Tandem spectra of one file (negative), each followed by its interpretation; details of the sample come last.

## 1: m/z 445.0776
{151.004; 16 / 163.004; 5 / 178.999; 9 / 243.030; 13 = C13H7O5- / 255.030; 28 / 271.025; 60 / 300.027; 84 = C15H8O7-• / 301.035; 100 = C15H9O7- / 302.039; 6 / 445.078; 60 = precursor}
Annotation: Ion C21H17O11-, likely [M-H]- of C21H18O11; structure open. Class: Flavonoids. (p = 0.99). CE 27.5.

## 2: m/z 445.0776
{59.014; 17 = C2H3O2- / 69.095; 8 / 268.038; 13 = C15H8O5-• / 269.045; 100 = C15H9O5- / 270.049; 7 / 297.041; 41 = C16H9O6- / 325.035; 36 = C17H9O7- / 327.051; 19 = C17H11O7- / 355.047; 13 = C18H11O8- (loss of C3H6O3) / 445.078; 73 = precursor}
Annotation: Ion C21H17O11-, likely [M-H]- of C21H18O11; structure open. (p = 0.98). CE 27.5.
Candidates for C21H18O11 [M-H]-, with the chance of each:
  O=C(c1c(O)cc(O)c2c(=O)cc(-c3ccc(O)cc3)oc12)C1OC(O)C(O)C(O)C1O (in silico): 0.09
  O=C1C(O)C(CO)OC(c2c(O)cc(O)c3c(=O)cc(-c4ccc(O)c(O)c4)oc23)C1O: 0.03
  O=C(c1c(O)cc2oc(-c3ccc(O)cc3)cc(=O)c2c1O)C1OC(O)C(O)C(O)C1O (in silico): 0.03
  not listed: 0.85

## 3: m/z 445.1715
{59.014; 95 = C2H3O2- / 71.014; 30 = C3H3O2- / 73.029; 38 = C3H5O2- / 89.024; 31 = C3H5O3- / 101.024; 45 = C4H5O3- / 119.050; 35 = C8H7O- / 143.035; 19 = C6H7O4- / 163.061; 30 = C6H11O5- / 205.072; 26 = C8H13O6- / 445.171; 100 = precursor}
Annotation: Ion C20H29O11-, likely [M-H]- of C20H30O11; structure open. (p = 1.00). CE 27.5.
Candidates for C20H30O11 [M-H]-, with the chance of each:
  CC1OC(OCC2OC(OCCc3ccc(O)cc3)C(O)C(O)C2O)C(O)C(O)C1O: 0.44
  crosatoside B, CC1OC(OC2C(OCCc3ccc(O)cc3)OC(CO)C(O)C2O)C(O)C(O)C1O: 0.04
  not listed: 0.52

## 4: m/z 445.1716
{59.014; 88 = C2H3O2- / 71.014; 30 = C3H3O2- / 73.029; 35 = C3H5O2- / 85.029; 15 = C4H5O2- / 89.025; 28 = C3H5O3- / 101.024; 44 = C4H5O3- / 119.050; 32 = C8H7O- / 163.061; 35 = C6H11O5- / 205.072; 22 = C8H13O6- / 445.172; 100 = precursor}
Annotation: Ion C20H29O11-, likely [M-H]- of C20H30O11; structure open. (p = 1.00). CE 27.5.
Candidates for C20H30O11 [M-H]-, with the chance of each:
  CC1OC(OCC2OC(OCCc3ccc(O)cc3)C(O)C(O)C2O)C(O)C(O)C1O: 0.44
  crosatoside B, CC1OC(OC2C(OCCc3ccc(O)cc3)OC(CO)C(O)C2O)C(O)C(O)C1O: 0.04
  not listed: 0.52

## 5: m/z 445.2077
{59.014; 100 = C2H3O2- / 71.014; 15 = C3H3O2- / 89.024; 23 = C3H5O3- / 101.024; 8 = C4H5O3- / 113.024; 6 = C5H5O3- / 119.035; 11 = C4H7O4- / 179.056; 18 = C6H11O6-}
Annotation: Ion C21H33O10-, likely [M-H]- of C21H34O10; structure open. (p = 0.73). CE 27.5.
Candidates, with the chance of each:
  CC(C=CC1(O)C(C)(C)CC(OC2OC(CO)C(O)C(O)C2O)CC1(C)O)=CC(=O)O as [M-H]-: 0.05
  CC(=O)C=CC=C1C(C)(C)CC(OC2OC(CO)C(O)C(O)C2O)CC1(C)O as [M+HCOO]-: 0.04
  CC(=CCC(COC1OC(CO)C(O)C(O)C1O)C(C)C(=O)O)CC1CC(C)C(=O)O1 as [M-H]-: 0.03
  not listed: 0.88

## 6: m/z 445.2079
{59.014; 100 = C2H3O2- / 71.014; 10 = C3H3O2- / 89.024; 15 = C3H5O3- / 101.025; 6 = C4H5O3- / 113.025; 5 = C5H5O3- / 119.035; 7 = C4H7O4- / 205.124; 5 = C13H17O2-}
Annotation: Ion C21H33O10-, likely [M-H]- of C21H34O10; structure open. (p = 0.73). CE 27.5.
Candidates, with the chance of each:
  CC(C=CC1(O)C(C)(C)CC(OC2OC(CO)C(O)C(O)C2O)CC1(C)O)=CC(=O)O as [M-H]-: 0.05
  CC(=O)C=CC=C1C(C)(C)CC(OC2OC(CO)C(O)C(O)C2O)CC1(C)O as [M+HCOO]-: 0.04
  CC(=CCC(COC1OC(CO)C(O)C(O)C1O)C(C)C(=O)O)CC1CC(C)C(=O)O1 as [M-H]-: 0.03
  not listed: 0.88

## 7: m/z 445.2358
{78.959; 5 = O3P- / 110.985; 5 = CH4O4P- / 185.021; 4 = C4H10O6P- / 277.217; 100 = C18H29O2- / 278.221; 6 / 445.236; 9 = precursor}
Annotation: Ion C22H38O7P-, likely [M-H]- of C22H39O7P; structure open. (p = 0.98). CE 27.5.
Candidates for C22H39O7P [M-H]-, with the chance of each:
  CCC=CCC=CCC=CCCCCCCCC(=O)OCC(O)COP(=O)(O)OC (in silico): 0.13
  CCC=CCC=CCC=CCCCCCCCC(=O)OC(CO)COP(=O)(O)OC (in silico): 0.04
  not listed: 0.83

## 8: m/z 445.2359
{78.959; 6 = O3P- / 110.985; 6 = CH4O4P- / 185.022; 5 = C4H10O6P- / 277.217; 100 = C18H29O2- / 278.221; 7 / 445.236; 7 = precursor}
Annotation: Ion C22H38O7P-, likely [M-H]- of C22H39O7P; structure open. (p = 0.98). CE 27.5.
Candidates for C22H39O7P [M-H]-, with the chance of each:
  CCC=CCC=CCC=CCCCCCCCC(=O)OCC(O)COP(=O)(O)OC (in silico): 0.13
  CCC=CCC=CCC=CCCCCCCCC(=O)OC(CO)COP(=O)(O)OC (in silico): 0.04
  not listed: 0.83

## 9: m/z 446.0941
{59.014; 5 = C2H3O2- / 61.988; 100}
Annotation: Precursor ion composition C17H20NO13-; no structure assigned. CE 27.5.

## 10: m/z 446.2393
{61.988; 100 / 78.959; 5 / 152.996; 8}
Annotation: Not annotated. CE 27.5.

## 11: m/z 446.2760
{59.014; 6 = C2H3O2- / 61.988; 8 / 79.958; 8 / 91.040; 29 = C3H7O3- / 211.134; 16 = C12H19O3- / 229.145; 10 = C12H21O4- / 311.222; 13 = C18H31O4- / 329.233; 100 = C18H33O5- / 330.241; 6 / 331.191; 5 = C20H27O4-}
Annotation: Best ion formula, uncertain: C22H40NO8-. (p = 0.51). CE 27.5.

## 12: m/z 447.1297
{138.032; 9 / 149.025; 17 = C8H5O3- / 153.056; 12 = C8H9O3- / 164.048; 17 = C9H8O3-• / 193.014; 26 = C9H5O5- / 208.038; 45 = C10H8O5-• / 223.061; 100 = C11H11O5- / 224.065; 6 / 327.051; 11 = C17H11O7- / 357.062; 7 = C18H13O8- (loss of C4H10O2)}
Annotation: Ion formula C22H23O10-; adduct and structure open. (p = 0.96). CE 27.5.

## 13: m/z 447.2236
{59.014; 100 = C2H3O2- / 61.988; 5 / 71.014; 15 = C3H3O2- / 89.024; 23 = C3H5O3- / 101.024; 10 = C4H5O3- / 113.024; 8 = C5H5O3- / 119.035; 10 = C4H7O4- / 161.046; 6 = C6H9O5- / 179.056; 9 = C6H11O6- / 387.202; 8 = C19H31O8- (loss of C2H4O2)}
Annotation: Ion formula C21H35O10-; adduct and structure open. (p = 1.00). CE 27.5.

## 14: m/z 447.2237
{59.014; 100 = C2H3O2- / 61.988; 4 / 71.014; 6 = C3H3O2- / 89.025; 6 = C3H5O3- / 387.204; 5 = C19H31O8- (loss of C2H4O2)}
Annotation: Ion formula C21H35O10-; adduct and structure open. (p = 1.00). CE 27.5.

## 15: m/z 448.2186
{59.014; 100 = C2H3O2- / 61.988; 47 / 71.014; 19 = C3H3O2- / 82.954; 10 / 89.024; 23 = C3H5O3- / 101.024; 13 = C4H5O3- / 113.024; 10 = C5H5O3- / 119.035; 10 = C4H7O4- / 135.045; 16 = C8H7O2- / 179.056; 11 = C6H11O6-}
Annotation: Best ion formula, uncertain: C20H34NO10-. (p = 0.53). CE 27.5.

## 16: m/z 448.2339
{61.988; 4 / 71.014; 9 = C3H3O2- / 88.040; 62 = C3H6NO2- / 115.004; 13 = C4H3O4- / 132.030; 35 = C4H6NO4- / 271.207; 3 = C19H27O- / 289.217; 6 = C19H29O2- / 332.224; 5 = C20H30NO3- / 333.206; 6 / 448.234; 100 = precursor}
Annotation: Ion C24H34NO7-, likely [M-H]- of C24H35NO7; structure open. (p = 0.97). CE 27.5.

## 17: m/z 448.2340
{59.014; 4 = C2H3O2- / 61.988; 4 / 71.014; 8 = C3H3O2- / 88.040; 72 = C3H6NO2- / 115.004; 17 = C4H3O4- / 132.030; 67 = C4H6NO4- / 315.195; 5 / 332.222; 4 / 358.064; 4 / 448.234; 100 = precursor}
Annotation: Ion C24H34NO7-, likely [M-H]- of C24H35NO7; structure open. (p = 0.97). CE 27.5.

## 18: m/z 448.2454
{61.988; 24 / 78.959; 26 = O3P- / 152.996; 27 = C3H6O5P- / 251.202; 100 = C16H27O2- / 252.205; 5}
Annotation: Level 3: LPE 16:2 | C21H40NO7P | [M-H]-. The chain is known only by its carbons and double bonds. CE 27.5.

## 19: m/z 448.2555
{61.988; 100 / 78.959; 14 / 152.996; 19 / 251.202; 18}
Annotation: Not annotated. CE 27.5.

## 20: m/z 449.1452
{59.014; 16 = C2H3O2- / 137.024; 16 = C7H5O3- / 149.024; 28 = C8H5O3- / 164.048; 20 = C9H8O3-• / 165.019; 100 = C8H5O4- / 180.043; 61 = C9H8O4-• / 195.066; 85 = C10H11O4- / 208.038; 31 = C10H8O5-• / 223.061; 94 = C11H11O5- / 225.077; 68 = C11H13O5-}
Annotation: Ion formula C22H25O10-; adduct and structure open. (p = 1.00). CE 27.5.

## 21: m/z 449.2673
{78.959; 6 = O3P- / 110.985; 4 = CH4O4P- / 281.249; 100 = C18H33O2- / 282.252; 7 / 449.268; 10 = precursor}
Annotation: Ion C22H42O7P-, likely [M-H]- of C22H43O7P; structure open. Class: Glycerophospholipids. (p = 0.99). CE 27.5.
Candidates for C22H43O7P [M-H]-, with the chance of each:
  CCCCCCCCC=CCCCCCCCC(=O)OCC(O)COP(=O)(O)OC: 0.47
  CCCCCCCCC=CCCCCCCCC(=O)OC(CO)COP(=O)(O)OC: 0.17
  (2-methoxy-3-phosphonooxypropyl) (Z)-octadec-9-enoate, CCCCCCCCC=CCCCCCCCC(=O)OCC(COP(=O)(O)O)OC: 0.04
  not listed: 0.32

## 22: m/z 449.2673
{78.959; 9 = O3P- / 110.985; 7 = CH4O4P- / 167.011; 9 = C4H8O5P- / 281.249; 100 = C18H33O2- / 282.252; 6 / 449.268; 20 = precursor}
Annotation: Ion C22H42O7P-, likely [M-H]- of C22H43O7P; structure open. (p = 0.99). CE 27.5.
Candidates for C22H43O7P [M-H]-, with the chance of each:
  CCCCCCCCC=CCCCCCCCC(=O)OCC(O)COP(=O)(O)OC: 0.47
  CCCCCCCCC=CCCCCCCCC(=O)OC(CO)COP(=O)(O)OC: 0.17
  (2-methoxy-3-phosphonooxypropyl) (Z)-octadec-9-enoate, CCCCCCCCC=CCCCCCCCC(=O)OCC(COP(=O)(O)O)OC: 0.04
  not listed: 0.32

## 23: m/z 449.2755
{59.014; 18 = C2H3O2- / 71.014; 9 = C3H3O2- / 73.029; 3 = C3H5O2- / 83.014; 3 = C4H3O2- / 85.030; 5 = C4H5O2- / 101.024; 5 = C4H5O3- / 113.024; 3 = C5H5O3- / 287.223; 22 = C16H31O4- / 431.264; 4 = C22H39O8- (loss of H2O) / 449.276; 100 = precursor}
Annotation: Ion formula C22H41O9-; adduct and structure open. (p = 1.00). CE 27.5.

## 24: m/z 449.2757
{59.014; 14 = C2H3O2- / 71.014; 7 = C3H3O2- / 73.029; 3 = C3H5O2- / 85.030; 5 = C4H5O2- / 89.024; 3 = C3H5O3- / 101.024; 6 = C4H5O3- / 113.025; 3 = C5H5O3- / 269.212; 3 = C16H29O3- / 287.223; 36 = C16H31O4- / 449.276; 100 = precursor}
Annotation: Ion C22H41O9-, likely [M-H]- of C22H42O9; structure open. (p = 0.99). CE 27.5.
Candidates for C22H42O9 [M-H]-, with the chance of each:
  O=C(O)CCCCCCCCCCCCCC(O)COC1OC(CO)C(O)C(O)C1O (in silico): 0.05
  O=C(O)CCCCCCCCC(O)CCCCCCOC1OC(CO)C(O)C(O)C1O (in silico): 0.03
  O=C(O)CCCCCCC(O)CCCCCCCCOC1OC(CO)C(O)C(O)C1O (in silico): 0.03
  O=C(O)CCCCCCCC(O)CCCCCCCOC1OC(CO)C(O)C(O)C1O (in silico): 0.03
  not listed: 0.86

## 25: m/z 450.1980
{59.014; 7 = C2H3O2- / 61.988; 100}
Annotation: The ion is best explained as C19H32NO11-. CE 27.5.

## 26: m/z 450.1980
{59.014; 7 = C2H3O2- / 61.988; 100}
Annotation: Formula only (level 4): ion C19H32NO11-; adduct uncertain. CE 27.5.

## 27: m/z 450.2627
{78.959; 5 = O3P- / 253.217; 100 = C16H29O2- / 254.221; 7 / 450.262; 10 = precursor}
Annotation: [M-H]- of LPE 16:1, C21H42NO7P (rule-based lipid annotation). CE 27.5.

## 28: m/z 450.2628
{78.959; 18 = O3P- / 140.012; 5 = C2H7NO4P- / 196.038; 8 = C5H11NO5P- / 253.217; 100 = C16H29O2- / 254.220; 6 / 450.263; 23 = precursor}
Annotation: Level 3: LPE 16:1 | C21H42NO7P | [M-H]-. CE 27.5.

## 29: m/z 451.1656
{96.009; 100 = C4H2NO2- / 98.025; 31 = C4H4NO2- / 99.056; 20 = C4H7N2O- / 118.066; 27 = C8H8N- / 147.045; 21 = C9H7O2- / 164.072; 45 = C9H10NO2- / 189.070; 62 = C7H13N2O2S- / 261.088; 18 / 286.087; 56 = C11H16N3O4S- / 451.165; 48 = precursor}
Annotation: Ion formula C20H27N4O6S-; adduct and structure open. Class: Polypeptides. (p = 0.99). CE 27.5.

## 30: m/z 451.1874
{59.014; 12 = C2H3O2- / 117.035; 17 = C8H5O- / 119.050; 100 = C8H7O- / 145.030; 98 = C9H5O2- / 185.093; 7 = C8H13N2O3- / 259.109; 17 = C14H15N2O3- / 305.151; 28 = C16H21N2O4- / 379.166; 13 = C22H23N2O4- (loss of C3H4O2) / 451.187; 17 = precursor}
Annotation: Ion formula C25H27N2O6-; adduct and structure open. (p = 0.93). CE 27.5.

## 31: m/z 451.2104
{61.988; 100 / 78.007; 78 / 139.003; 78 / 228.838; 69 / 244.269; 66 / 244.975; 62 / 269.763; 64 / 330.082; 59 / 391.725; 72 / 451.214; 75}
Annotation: No annotation. CE 27.5.

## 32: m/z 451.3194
{61.988; 26 / 78.959; 18 = O3P- / 120.969; 6 = C2H2O4P- / 152.996; 6 = C3H6O5P- / 195.006; 12 / 255.233; 100 = C16H31O2- / 256.236; 5 / 301.218; 14 = C20H29O2- / 369.203; 6 / 383.220; 5}
Annotation: The ion is best explained as C23H48O6P-. CE 27.5.

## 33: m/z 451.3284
{81.035; 8 = C5H5O- / 83.050; 23 = C5H7O- / 125.072; 3 = C6H9N2O- / 207.150; 3 = C12H19N2O- / 224.177; 4 = C12H22N3O- / 225.161; 12 = C12H21N2O2- / 324.265; 2 / 333.229; 4 = C18H29N4O2- / 433.318; 6 = C24H41N4O3- (loss of H2O) / 451.329; 100 = precursor}
Annotation: Ion formula C24H43N4O4-; adduct and structure open. Class: Lactams. (p = 0.98). CE 27.5.

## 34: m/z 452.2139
{59.014; 32 = C2H3O2- / 61.988; 25 / 71.014; 22 = C3H3O2- / 73.029; 14 = C3H5O2- / 96.009; 37 = C4H2NO2- / 101.024; 28 = C4H5O3- / 115.921; 26 / 189.071; 18 = C15H9- / 263.150; 53 = C12H23O6- / 409.208; 100 = C18H33O10- (loss of HNCO)}
Annotation: Best ion formula, uncertain: C19H34NO11-. (p = 0.51). CE 27.5.

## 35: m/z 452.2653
{59.014; 4 = C2H3O2- / 61.988; 10 / 71.014; 6 = C3H3O2- / 88.040; 75 = C3H6NO2- / 115.004; 11 = C4H3O4- / 132.030; 36 = C4H6NO4- / 337.238; 5 = C20H33O4- / 452.266; 100 = precursor}
Annotation: Ion formula C24H38NO7-; adduct and structure open. (p = 1.00). CE 27.5.

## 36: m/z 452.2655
{71.014; 8 = C3H3O2- / 88.040; 85 = C3H6NO2- / 115.004; 16 = C4H3O4- / 132.030; 44 = C4H6NO4- / 337.238; 9 = C20H33O4- / 408.275; 4 = C23H38NO5- (loss of CO2) / 452.265; 100 = precursor}
Annotation: Ion C24H38NO7-, likely [M-H]- of C24H39NO7; structure open. (p = 0.99). CE 27.5.

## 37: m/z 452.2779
{78.959; 9 = O3P- / 255.233; 100 = C16H31O2- / 256.236; 6 / 452.278; 14 = precursor}
Annotation: lysophosphatidylethanolamine; LPE 16:0; C21H44NO7P; [M-H]-. CE 27.5.

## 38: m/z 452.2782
{78.959; 18 = O3P- / 140.012; 5 = C2H7NO4P- / 196.038; 9 = C5H11NO5P- / 255.233; 100 = C16H31O2- / 256.237; 6 / 452.278; 32 = precursor}
Annotation: Level 3: LPE 16:0 | C21H44NO7P | [M-H]-. CE 27.5.

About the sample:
Source given for the study: Sagittaria trifolia
Acquired on: Q Exactive
Data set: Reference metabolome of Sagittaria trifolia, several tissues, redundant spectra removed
